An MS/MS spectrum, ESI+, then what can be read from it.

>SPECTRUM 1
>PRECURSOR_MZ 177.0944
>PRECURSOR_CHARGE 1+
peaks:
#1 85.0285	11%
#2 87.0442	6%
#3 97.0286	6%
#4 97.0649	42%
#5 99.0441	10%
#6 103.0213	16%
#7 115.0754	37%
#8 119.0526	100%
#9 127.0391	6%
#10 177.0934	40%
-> Ion C8H17O2S+, likely [M+H]+ of C8H16O2S; structure open. Estimated probability 0.76. Eluted at 48 s.
Peak assignments: 85.0285 C4H5O2+ loss of C4H12S; 87.0442 C4H7O2+ loss of C4H10S; 97.0649 C6H9O+ loss of C2H8OS; 99.0441 C5H7O2+ loss of C3H10S; 103.0213 C4H7OS+ loss of C4H10O; 115.0754 C6H11O2+ loss of C2H6S; 119.0526 C5H11OS+ loss of C3H6O; 177.0934 C8H17O2S+ precursor

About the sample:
Source given for the study: environmental samples
MS platform: Q Exactive
Preparation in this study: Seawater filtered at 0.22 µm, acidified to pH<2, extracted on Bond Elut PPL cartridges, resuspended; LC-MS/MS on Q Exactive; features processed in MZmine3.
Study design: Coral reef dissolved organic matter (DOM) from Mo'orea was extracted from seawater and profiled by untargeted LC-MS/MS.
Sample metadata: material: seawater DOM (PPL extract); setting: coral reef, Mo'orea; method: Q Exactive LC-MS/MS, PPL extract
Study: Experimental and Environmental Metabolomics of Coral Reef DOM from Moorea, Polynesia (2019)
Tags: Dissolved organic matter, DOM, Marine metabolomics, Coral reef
